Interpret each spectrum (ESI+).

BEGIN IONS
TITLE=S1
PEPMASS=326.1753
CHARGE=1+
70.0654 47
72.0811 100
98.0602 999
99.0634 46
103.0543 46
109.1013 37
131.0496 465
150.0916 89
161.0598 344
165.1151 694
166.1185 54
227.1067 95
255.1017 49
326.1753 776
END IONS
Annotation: Ion formula C20H24NO3+; adduct and structure open. Likely class: Benzodioxoles. Retention time: 303 s.
Fragment ions: 326.1753 precursor; 255.1017 C16H15O3+ (loss of C4H9N); 227.1067 C15H15O2+ (loss of C5H9NO); 165.1151 C10H15NO+•; 161.0598 C10H9O2+; 150.0916 C9H12NO+; 131.0496 C9H7O+; 103.0543 C8H7+; 98.0602 C5H8NO+; 72.0811 C4H10N+; 70.0654 C4H8N+

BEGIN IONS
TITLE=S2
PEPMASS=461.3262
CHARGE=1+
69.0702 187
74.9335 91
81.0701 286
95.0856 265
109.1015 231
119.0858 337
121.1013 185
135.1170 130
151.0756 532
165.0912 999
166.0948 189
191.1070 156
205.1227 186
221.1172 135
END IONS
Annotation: Ion formula C28H45O5+; adduct and structure open. Likely class: Prenol lipids. Retention time: 304 s.
Fragment ions: 221.1172 C13H17O3+; 205.1227 C13H17O2+; 191.1070 C12H15O2+; 165.0912 C10H13O2+; 151.0756 C9H11O2+; 135.1170 C10H15+; 121.1013 C9H13+; 119.0858 C9H11+; 109.1015 C8H13+; 95.0856 C7H11+; 81.0701 C6H9+; 69.0702 C5H9+

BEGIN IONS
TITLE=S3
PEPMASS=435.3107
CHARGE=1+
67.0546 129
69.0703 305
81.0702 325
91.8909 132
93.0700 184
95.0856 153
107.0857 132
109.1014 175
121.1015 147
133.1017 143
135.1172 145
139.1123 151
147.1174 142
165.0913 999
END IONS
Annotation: Ion formula C26H43O5+; adduct and structure open. Retention time: 310 s.
Fragment ions: 165.0913 C10H13O2+; 147.1174 C11H15+; 139.1123 C9H15O+; 135.1172 C10H15+; 133.1017 C10H13+; 121.1015 C9H13+; 109.1014 C8H13+; 107.0857 C8H11+; 95.0856 C7H11+; 93.0700 C7H9+; 81.0702 C6H9+; 69.0703 C5H9+; 67.0546 C5H7+

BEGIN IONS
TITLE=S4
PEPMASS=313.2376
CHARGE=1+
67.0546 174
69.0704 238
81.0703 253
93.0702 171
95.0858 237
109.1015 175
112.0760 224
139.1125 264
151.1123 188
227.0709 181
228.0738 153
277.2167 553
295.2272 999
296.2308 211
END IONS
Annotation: Ion formula C18H33O4+; adduct and structure open. Retention time: 311 s.
Fragment ions: 295.2272 C18H31O3+ (loss of H2O); 277.2167 C18H29O2+ (loss of 2 H2O); 151.1123 C10H15O+; 139.1125 C9H15O+; 109.1015 C8H13+; 95.0858 C7H11+; 93.0702 C7H9+; 81.0703 C6H9+; 69.0704 C5H9+; 67.0546 C5H7+

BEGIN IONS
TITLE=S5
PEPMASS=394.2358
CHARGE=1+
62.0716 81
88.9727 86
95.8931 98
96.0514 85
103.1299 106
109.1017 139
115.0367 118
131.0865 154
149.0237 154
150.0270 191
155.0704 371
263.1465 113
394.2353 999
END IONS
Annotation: C23H33NNaO3+; most likely C23H33NO3 as [M+Na]+. No structure assigned. Another ion of the same compound would help confirm this. Retention time: 312 s.
Fragment ions: 394.2353 precursor; 155.0704 C8H11O3+; 149.0237 C8H5O3+; 131.0865 C10H11+; 115.0367 C3H8NaO3+; 109.1017 C8H13+

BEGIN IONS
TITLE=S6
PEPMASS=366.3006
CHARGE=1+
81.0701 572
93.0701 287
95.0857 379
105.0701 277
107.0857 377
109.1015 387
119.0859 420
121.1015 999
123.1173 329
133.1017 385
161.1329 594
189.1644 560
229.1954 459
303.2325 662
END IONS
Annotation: C22H40NO3+; most likely C22H36O3 as [M+NH4]+. No structure assigned. Retention time: 319 s.
Fragment ions: 303.2325 C20H31O2+ (loss of C2H9NO); 189.1644 C14H21+; 161.1329 C12H17+; 133.1017 C10H13+; 123.1173 C9H15+; 121.1015 C9H13+; 119.0859 C9H11+; 109.1015 C8H13+; 107.0857 C8H11+; 105.0701 C8H9+; 95.0857 C7H11+; 93.0701 C7H9+; 81.0701 C6H9+

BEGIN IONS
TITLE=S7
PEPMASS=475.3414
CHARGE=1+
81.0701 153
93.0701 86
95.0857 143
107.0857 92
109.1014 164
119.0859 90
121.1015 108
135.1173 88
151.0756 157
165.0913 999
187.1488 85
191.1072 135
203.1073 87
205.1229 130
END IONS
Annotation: Ion formula C29H47O5+; adduct and structure open. Retention time: 322 s.
Fragment ions: 205.1229 C13H17O2+; 203.1073 C13H15O2+; 191.1072 C12H15O2+; 187.1488 C14H19+; 165.0913 C10H13O2+; 151.0756 C9H11O2+; 135.1173 C10H15+; 121.1015 C9H13+; 119.0859 C9H11+; 109.1014 C8H13+; 107.0857 C8H11+; 95.0857 C7H11+; 93.0701 C7H9+; 81.0701 C6H9+

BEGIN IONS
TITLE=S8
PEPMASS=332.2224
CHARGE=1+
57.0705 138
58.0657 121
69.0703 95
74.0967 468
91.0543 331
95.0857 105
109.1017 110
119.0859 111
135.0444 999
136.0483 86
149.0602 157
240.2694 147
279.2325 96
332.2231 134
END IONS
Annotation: Ion formula C20H30NO3+; adduct and structure open. Likely class: Benzodioxoles. Retention time: 324 s.
Fragment ions: 332.2231 precursor; 149.0602 C9H9O2+; 135.0444 C8H7O2+; 119.0859 C9H11+; 109.1017 C8H13+; 95.0857 C7H11+; 91.0543 C7H7+; 74.0967 C4H12N+; 69.0703 C5H9+; 58.0657 C3H8N+; 57.0705 C4H9+

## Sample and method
Source: Homo sapiens
Instrument: Q Exactive
Preparation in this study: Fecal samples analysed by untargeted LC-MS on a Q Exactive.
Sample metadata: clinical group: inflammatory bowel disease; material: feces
Dataset: IBD Stool Samples Metabolomics
